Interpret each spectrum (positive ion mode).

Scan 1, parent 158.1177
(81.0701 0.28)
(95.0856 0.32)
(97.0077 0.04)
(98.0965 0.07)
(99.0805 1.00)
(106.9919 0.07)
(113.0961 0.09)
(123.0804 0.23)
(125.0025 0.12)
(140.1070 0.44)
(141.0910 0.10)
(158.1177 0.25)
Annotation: Composition C8H16NO2+; not identified further. Observed at 1.7 min.
Annotated peaks: 158.1177 = C8H16NO2+ (precursor) | 141.0910 = C8H13O2+ loss of NH3 | 140.1070 = C8H14NO+ loss of H2O | 123.0804 = C8H11O+ loss of H2O + NH3 | 113.0961 = C7H13O+ loss of CH3NO | 99.0805 = C6H11O+ loss of C2H5NO | 98.0965 = C6H12N+ loss of C2H4O2 | 95.0856 = C7H11+ loss of CH5NO2 | 81.0701 = C6H9+ loss of C2H7NO2

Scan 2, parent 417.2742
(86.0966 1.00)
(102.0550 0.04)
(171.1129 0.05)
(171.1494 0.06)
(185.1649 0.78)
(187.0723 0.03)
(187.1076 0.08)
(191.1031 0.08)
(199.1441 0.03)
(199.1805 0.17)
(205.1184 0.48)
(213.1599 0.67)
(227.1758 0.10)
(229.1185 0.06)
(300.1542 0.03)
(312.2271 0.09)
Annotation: C19H37N4O6+; most likely C19H36N4O6 as [M+H]+. No structure assigned. Likely class: Polypeptides. Observed at 1.7 min.
Annotated peaks: 312.2271 = C16H30N3O3+ loss of C3H7NO3 | 229.1185 = C10H17N2O4+ loss of C9H20N2O2 | 227.1758 = C12H23N2O2+ loss of C7H14N2O4 | 213.1599 = C11H21N2O2+ | 205.1184 = C8H17N2O4+ | 199.1805 = C11H23N2O+ | 191.1031 = C7H15N2O4+ | 187.1076 = C8H15N2O3+ | 185.1649 = C10H21N2O+ | 171.1494 = C9H19N2O+ | 171.1129 = C8H15N2O2+ | 102.0550 = C4H8NO2+ | 86.0966 = C5H12N+

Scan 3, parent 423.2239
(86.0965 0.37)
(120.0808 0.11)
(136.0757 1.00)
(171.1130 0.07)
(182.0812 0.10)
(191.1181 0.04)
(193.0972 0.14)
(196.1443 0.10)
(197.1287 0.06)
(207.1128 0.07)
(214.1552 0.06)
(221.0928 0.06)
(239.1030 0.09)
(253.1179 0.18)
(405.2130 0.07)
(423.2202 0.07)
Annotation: C20H31N4O6+; most likely C20H30N4O6 as [M+H]+. No structure assigned. Likely class: Polypeptides. Observed at 1.7 min.
Annotated peaks: 423.2202 = C20H31N4O6+ (precursor) | 405.2130 = C20H29N4O5+ loss of H2O | 253.1179 = C12H17N2O4+ loss of C8H14N2O2 | 239.1030 = C11H15N2O4+ loss of C9H16N2O2 | 221.0928 = C11H13N2O3+ | 214.1552 = C10H20N3O2+ | 207.1128 = C11H15N2O2+ | 197.1287 = C10H17N2O2+ | 196.1443 = C10H18N3O+ | 193.0972 = C10H13N2O2+ | 182.0812 = C9H12NO3+ | 171.1130 = C8H15N2O2+ | 136.0757 = C8H10NO+ | 120.0808 = C8H10N+ | 86.0965 = C5H12N+

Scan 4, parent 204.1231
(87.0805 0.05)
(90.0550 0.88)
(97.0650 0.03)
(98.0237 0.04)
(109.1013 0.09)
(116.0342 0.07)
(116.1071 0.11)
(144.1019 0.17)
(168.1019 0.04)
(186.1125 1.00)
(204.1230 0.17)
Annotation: Composition C9H18NO4+; not identified further. Likely class: Carboxylic acids and derivatives. Observed at 1.7 min.
Annotated peaks: 204.1230 = C9H18NO4+ (precursor) | 186.1125 = C9H16NO3+ loss of H2O | 168.1019 = C9H14NO2+ loss of 2 H2O | 144.1019 = C7H14NO2+ loss of C2H4O2 | 116.1071 = C6H14NO+ loss of C3H4O3 | 116.0342 = C4H6NO3+ loss of C5H12O | 109.1013 = C8H13+ loss of CH5NO4 | 98.0237 = C4H4NO2+ loss of C5H14O2 | 90.0550 = C3H8NO2+ loss of C6H10O2 | 87.0805 = C5H11O+ loss of C4H7NO3

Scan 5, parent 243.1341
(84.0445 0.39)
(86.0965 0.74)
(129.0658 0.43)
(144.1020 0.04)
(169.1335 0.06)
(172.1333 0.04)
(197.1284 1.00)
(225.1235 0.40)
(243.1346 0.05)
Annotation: C11H19N2O4+; most likely C11H18N2O4 as [M+H]+. No structure assigned. Likely class: Carboxylic acids and derivatives. Observed at 1.7 min.
Ranked candidates for C11H18N2O4 [M+H]+: 3-(5-butan-2-yl-3,6-dioxopiperazin-2-yl)propanoic acid, CCC(C)C1NC(=O)C(CCC(=O)O)NC1=O (0.07) | PyroglutamylIsoleucine, CCC(C)C(NC(=O)C1CCC(=O)N1)C(=O)O (0.06) | Pyroglutamylleucine, CC(C)CC(NC(=O)C1CCC(=O)N1)C(=O)O (0.05) | something else (0.82)
Annotated peaks: 243.1346 = C11H19N2O4+ (precursor) | 225.1235 = C11H17N2O3+ loss of H2O | 197.1284 = C10H17N2O2+ loss of CH2O2 | 172.1333 = C9H18NO2+ loss of C2HNO2 | 169.1335 = C9H17N2O+ loss of C2H2O3 | 144.1020 = C7H14NO2+ loss of C4H5NO2 | 129.0658 = C5H9N2O2+ loss of C6H10O2 | 86.0965 = C5H12N+ loss of C6H7NO4 | 84.0445 = C4H6NO+ loss of C7H13NO3

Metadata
Source: Amycolatopsis
Mass spectrometer: Q-Exactive
Study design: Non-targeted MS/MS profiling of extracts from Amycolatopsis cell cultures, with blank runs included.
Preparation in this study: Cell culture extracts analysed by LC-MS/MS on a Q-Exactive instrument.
Material: cell culture extract
Method: Q-Exactive LC-MS/MS
Title: Amycolatopsis Extracts
Keywords: Amycolatopsis, LC-MS/MS, extracts
MassIVE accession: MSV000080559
